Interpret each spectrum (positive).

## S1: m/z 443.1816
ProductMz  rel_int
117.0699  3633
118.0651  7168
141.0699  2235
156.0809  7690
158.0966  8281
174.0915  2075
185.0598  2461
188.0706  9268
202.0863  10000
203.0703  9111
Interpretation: Likely formula C23H26N2O7 ([M+H]+, ion C23H27N2O7+). Eluted at 137 s.
Peak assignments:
  117.0699 C9H9+
  118.0651 C8H8N+
  141.0699 C11H9+
  156.0809 C11H10N+
  158.0966 C11H12N+
  174.0915 C11H12NO+
  185.0598 C12H9O2+
  188.0706 C11H10NO2+
  202.0863 C12H12NO2+
  203.0703 C12H11O3+

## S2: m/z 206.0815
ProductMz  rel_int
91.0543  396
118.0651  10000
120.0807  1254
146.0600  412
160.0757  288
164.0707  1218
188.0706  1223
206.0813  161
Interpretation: The ion is C11H12NO3+. Eluted at 147 s.
Peak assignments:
  118.0651 C8H8N+ loss of C3H4O3
  120.0807 C8H10N+ loss of C3H2O3
  146.0600 C9H8NO+ loss of C2H4O2
  164.0707 C9H10NO2+ loss of C2H2O
  188.0706 C11H10NO2+ loss of H2O
  206.0813 precursor

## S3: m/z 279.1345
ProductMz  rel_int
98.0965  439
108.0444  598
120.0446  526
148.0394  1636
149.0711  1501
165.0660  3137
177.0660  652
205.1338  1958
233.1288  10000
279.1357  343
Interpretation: The ion is C14H19N2O4+. Likely class: Carboxylic acids and derivatives. Eluted at 149 s.
Peak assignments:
  98.0965 C6H12N+ loss of C8H7NO4
  108.0444 C6H6NO+ loss of C8H13NO3
  120.0446 C7H6NO+ loss of C7H13NO3
  148.0394 C8H6NO2+ loss of C6H13NO2
  149.0711 C8H9N2O+ loss of C6H10O3
  165.0660 C8H9N2O2+ loss of C6H10O2
  177.0660 C9H9N2O2+ loss of C5H10O2
  205.1338 C12H17N2O+ loss of C2H2O3
  233.1288 C13H17N2O2+ loss of CH2O2
  279.1357 precursor

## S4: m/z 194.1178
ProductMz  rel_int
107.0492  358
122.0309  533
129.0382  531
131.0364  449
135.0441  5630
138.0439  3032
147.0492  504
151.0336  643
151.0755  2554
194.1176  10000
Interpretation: The ion is C11H16NO2+. Eluted at 150 s.
Peak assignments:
  107.0492 C7H7O+ loss of C4H9NO
  135.0441 C8H7O2+ loss of C3H9N
  151.0755 C9H11O2+ loss of C2H5N
  194.1176 precursor

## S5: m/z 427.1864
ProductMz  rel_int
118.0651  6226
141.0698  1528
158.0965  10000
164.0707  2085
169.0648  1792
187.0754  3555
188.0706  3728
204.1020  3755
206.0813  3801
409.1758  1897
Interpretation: Likely formula C23H26N2O6 ([M+H]+, ion C23H27N2O6+). Likely class: Carboxylic acids and derivatives. Eluted at 154 s.
Peak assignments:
  118.0651 C8H8N+
  141.0698 C11H9+
  158.0965 C11H12N+
  164.0707 C9H10NO2+
  169.0648 C12H9O+
  187.0754 C12H11O2+
  188.0706 C11H10NO2+
  204.1020 C12H14NO2+
  206.0813 C11H12NO3+
  409.1758 C23H25N2O5+ loss of H2O

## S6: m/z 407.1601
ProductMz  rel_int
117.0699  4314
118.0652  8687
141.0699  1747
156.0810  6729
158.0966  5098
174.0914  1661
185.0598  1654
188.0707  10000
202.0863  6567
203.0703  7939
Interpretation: The ion is C23H23N2O5+. This ion alone may not settle the call. Eluted at 160 s.
Peak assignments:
  117.0699 C9H9+
  118.0652 C8H8N+
  141.0699 C11H9+
  156.0810 C11H10N+
  158.0966 C11H12N+
  174.0914 C11H12NO+
  185.0598 C12H9O2+
  188.0707 C11H10NO2+
  202.0863 C12H12NO2+
  203.0703 C12H11O3+

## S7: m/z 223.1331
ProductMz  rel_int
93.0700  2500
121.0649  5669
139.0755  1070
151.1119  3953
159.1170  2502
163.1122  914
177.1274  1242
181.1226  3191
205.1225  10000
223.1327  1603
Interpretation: The ion is C13H19O3+. Eluted at 164 s.
Peak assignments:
  93.0700 C7H9+ loss of C6H10O3
  121.0649 C8H9O+ loss of C5H10O2
  139.0755 C8H11O2+ loss of C5H8O
  151.1119 C10H15O+ loss of C3H4O2
  159.1170 C12H15+ loss of CH2O2 + H2O
  163.1122 C11H15O+ loss of C2H4O2
  177.1274 C12H17O+ loss of CH2O2
  181.1226 C11H17O2+ loss of C2H2O
  205.1225 C13H17O2+ loss of H2O
  223.1327 precursor

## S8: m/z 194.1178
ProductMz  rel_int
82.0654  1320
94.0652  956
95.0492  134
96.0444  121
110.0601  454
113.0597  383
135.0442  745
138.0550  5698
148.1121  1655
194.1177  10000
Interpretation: The ion is C11H16NO2+. May be an in-source fragment. Eluted at 182 s.
Peak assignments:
  82.0654 C5H8N+ loss of C6H8O2
  94.0652 C6H8N+ loss of C5H8O2
  110.0601 C6H8NO+ loss of C5H8O
  113.0597 C6H9O2+ loss of C5H7N
  135.0442 C8H7O2+ loss of C3H9N
  138.0550 C7H8NO2+ loss of C4H8
  148.1121 C10H14N+ loss of CH2O2
  194.1177 precursor

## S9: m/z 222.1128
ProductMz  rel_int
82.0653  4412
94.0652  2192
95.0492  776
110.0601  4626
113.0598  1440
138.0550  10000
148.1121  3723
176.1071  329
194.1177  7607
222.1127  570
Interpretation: Likely formula C12H15NO3 ([M+H]+, ion C12H16NO3+). Eluted at 183 s.
Peak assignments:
  82.0653 C5H8N+ loss of C7H8O3
  94.0652 C6H8N+ loss of C6H8O3
  95.0492 C6H7O+ loss of C6H9NO2
  110.0601 C6H8NO+ loss of C6H8O2
  113.0598 C6H9O2+ loss of C6H7NO
  138.0550 C7H8NO2+ loss of C5H8O
  148.1121 C10H14N+ loss of C2H2O3
  194.1177 C11H16NO2+ loss of CO
  222.1127 precursor
Chance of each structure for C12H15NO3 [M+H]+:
  CCC(C)C1C(=O)OCc2ccc(C=O)n21 42%
  Cc1ccc(C=O)n1C1C(=O)OC(C)C1C (in silico) 3%
  something else 55%

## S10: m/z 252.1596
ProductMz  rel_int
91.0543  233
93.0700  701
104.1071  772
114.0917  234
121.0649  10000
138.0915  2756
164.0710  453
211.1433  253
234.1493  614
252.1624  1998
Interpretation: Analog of 3-hydroxypentanoyl tyramine (CCC(O)CC(=O)NCCc1ccc(O)cc1); mass difference +14.0157, +CH2. That gives C14H21NO3 ([M+H]+). Most simply one more CH2 (methylated form or homolog), position undetermined. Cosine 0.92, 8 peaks. Eluted at 185 s.
Peak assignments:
  91.0543 C7H7+ loss of C7H15NO3
  93.0700 C7H9+ loss of C7H13NO3
  114.0917 C6H12NO+ loss of C8H10O2
  121.0649 C8H9O+ loss of C6H13NO2
  138.0915 C8H12NO+ loss of C6H10O2
  164.0710 C9H10NO2+ loss of C5H12O
  234.1493 C14H20NO2+ loss of H2O
  252.1624 precursor

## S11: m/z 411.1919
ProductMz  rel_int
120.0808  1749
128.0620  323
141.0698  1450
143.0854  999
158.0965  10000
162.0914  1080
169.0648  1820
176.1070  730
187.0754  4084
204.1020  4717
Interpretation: Likely formula C23H26N2O5 ([M+H]+, ion C23H27N2O5+). Likely class: Carboxylic acids and derivatives. Eluted at 185 s.
Peak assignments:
  120.0808 C8H10N+
  141.0698 C11H9+
  143.0854 C11H11+
  158.0965 C11H12N+
  162.0914 C10H12NO+
  169.0648 C12H9O+
  176.1070 C11H14NO+
  187.0754 C12H11O2+
  204.1020 C12H14NO2+

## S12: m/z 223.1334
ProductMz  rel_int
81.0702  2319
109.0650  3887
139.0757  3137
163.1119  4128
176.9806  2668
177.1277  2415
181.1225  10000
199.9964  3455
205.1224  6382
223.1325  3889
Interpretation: The ion is C13H19O3+. Eluted at 192 s.
Peak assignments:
  81.0702 C6H9+ loss of C7H10O3
  109.0650 C7H9O+ loss of C6H10O2
  139.0757 C8H11O2+ loss of C5H8O
  163.1119 C11H15O+ loss of C2H4O2
  177.1277 C12H17O+ loss of CH2O2
  181.1225 C11H17O2+ loss of C2H2O
  205.1224 C13H17O2+ loss of H2O
  223.1325 precursor

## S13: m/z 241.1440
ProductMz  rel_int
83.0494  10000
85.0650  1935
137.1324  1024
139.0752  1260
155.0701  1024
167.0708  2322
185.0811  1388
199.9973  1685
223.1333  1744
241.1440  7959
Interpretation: Likely formula C13H20O4 ([M+H]+, ion C13H21O4+). Eluted at 223 s.
Peak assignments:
  83.0494 C5H7O+ loss of C8H14O3
  85.0650 C5H9O+ loss of C8H12O3
  137.1324 C10H17+ loss of C3H4O4
  139.0752 C8H11O2+ loss of C5H10O2
  155.0701 C8H11O3+ loss of C5H10O
  167.0708 C9H11O3+ loss of C4H10O
  185.0811 C9H13O4+ loss of C4H8
  223.1333 C13H19O3+ loss of H2O
  241.1440 precursor

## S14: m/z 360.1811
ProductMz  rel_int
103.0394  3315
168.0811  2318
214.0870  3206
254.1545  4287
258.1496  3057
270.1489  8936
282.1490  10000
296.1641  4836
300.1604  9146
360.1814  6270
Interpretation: Likely formula C20H25NO5 ([M+H]+, ion C20H26NO5+). Eluted at 230 s.
Peak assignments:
  103.0394 C4H7O3+
  168.0811 C12H10N+ loss of C8H16O5
  214.0870 C13H12NO2+ loss of C7H14O3
  254.1545 C17H20NO+ loss of C3H6O4
  258.1496 C16H20NO2+ loss of C4H6O3
  270.1489 C17H20NO2+ loss of C3H6O3
  282.1490 C18H20NO2+ loss of C2H6O3
  296.1641 C19H22NO2+ loss of CH2O2 + H2O
  300.1604 C18H22NO3+ loss of C2H4O2
  360.1814 precursor

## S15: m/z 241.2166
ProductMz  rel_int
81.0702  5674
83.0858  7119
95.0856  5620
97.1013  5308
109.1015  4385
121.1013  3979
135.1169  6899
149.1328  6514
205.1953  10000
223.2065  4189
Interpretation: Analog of Lactobacillic acid (CCCCCCC1CC1CCCCCCCCCC(=O)O); mass difference -56.0626, -C4H8. Formula C15H28O2, [M+H]+. Treat the relationship as a lead only. Eluted at 241 s.
Peak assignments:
  81.0702 C6H9+ loss of C9H20O2
  83.0858 C6H11+ loss of C9H18O2
  95.0856 C7H11+ loss of C8H18O2
  97.1013 C7H13+ loss of C8H16O2
  109.1015 C8H13+ loss of C7H16O2
  121.1013 C9H13+ loss of C6H16O2
  205.1953 C15H25+ loss of 2 H2O
  223.2065 C15H27O+ loss of H2O

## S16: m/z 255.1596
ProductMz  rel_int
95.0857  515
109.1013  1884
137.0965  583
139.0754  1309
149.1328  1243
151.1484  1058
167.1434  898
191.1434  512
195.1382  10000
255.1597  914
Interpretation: The ion is C14H23O4+. Eluted at 248 s.
Peak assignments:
  95.0857 C7H11+ loss of C7H12O4
  109.1013 C8H13+ loss of C6H10O4
  137.0965 C9H13O+ loss of C5H10O3
  139.0754 C8H11O2+ loss of C6H12O2
  149.1328 C11H17+ loss of C3H6O4
  151.1484 C11H19+ loss of C3H4O4
  167.1434 C11H19O+ loss of C3H4O3
  191.1434 C13H19O+ loss of CH2O2 + H2O
  195.1382 C12H19O2+ loss of C2H4O2
  255.1597 precursor

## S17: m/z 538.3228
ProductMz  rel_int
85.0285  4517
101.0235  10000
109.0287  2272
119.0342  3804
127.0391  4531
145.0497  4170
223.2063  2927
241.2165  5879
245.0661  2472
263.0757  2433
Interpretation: Likely formula C25H44O11 ([M+NH4]+, ion C25H48NO11+). Eluted at 250 s.
Peak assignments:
  85.0285 C4H5O2+
  101.0235 C4H5O3+
  109.0287 C6H5O2+
  119.0342 C4H7O4+
  127.0391 C6H7O3+
  145.0497 C6H9O4+
  223.2063 C15H27O+
  241.2165 C15H29O2+
  245.0661 C10H13O7+
  263.0757 C10H15O8+

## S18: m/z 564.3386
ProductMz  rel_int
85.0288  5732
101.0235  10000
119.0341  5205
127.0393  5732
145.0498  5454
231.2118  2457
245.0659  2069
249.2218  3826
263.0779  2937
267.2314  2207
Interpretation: Likely formula C27H46O11 ([M+NH4]+, ion C27H50NO11+). Eluted at 267 s.
Peak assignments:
  85.0288 C4H5O2+
  101.0235 C4H5O3+
  119.0341 C4H7O4+
  127.0393 C6H7O3+
  145.0498 C6H9O4+
  231.2118 C17H27+
  245.0659 C10H13O7+
  249.2218 C17H29O+
  263.0779 C10H15O8+
  267.2314 C17H31O2+

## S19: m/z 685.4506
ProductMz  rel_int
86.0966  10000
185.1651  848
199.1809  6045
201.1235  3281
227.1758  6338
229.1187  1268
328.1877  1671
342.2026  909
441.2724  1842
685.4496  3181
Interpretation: Likely formula C33H60N6O9 ([M+H]+, ion C33H61N6O9+). Likely class: Carboxylic acids and derivatives. Eluted at 268 s.
Peak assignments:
  86.0966 C5H12N+
  185.1651 C10H21N2O+
  199.1809 C11H23N2O+
  201.1235 C9H17N2O3+
  227.1758 C12H23N2O2+
  328.1877 C15H26N3O5+
  342.2026 C16H28N3O5+
  441.2724 C21H37N4O6+
  685.4496 precursor

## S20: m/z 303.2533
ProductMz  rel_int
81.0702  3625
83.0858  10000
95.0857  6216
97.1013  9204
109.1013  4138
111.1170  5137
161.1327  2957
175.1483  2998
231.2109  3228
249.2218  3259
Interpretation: Likely formula C17H34O4 ([M+H]+, ion C17H35O4+). Eluted at 277 s.
Peak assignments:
  81.0702 C6H9+
  83.0858 C6H11+
  95.0857 C7H11+
  97.1013 C7H13+
  109.1013 C8H13+ loss of C9H22O4
  111.1170 C8H15+ loss of C9H20O4
  161.1327 C12H17+ loss of C5H18O4
  231.2109 C17H27+ loss of H8O4
  249.2218 C17H29O+ loss of 3 H2O

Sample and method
Organism: Bacillus subtilis
Acquired on: Q Exactive
Project: Bacillus-Fungus interaction IV
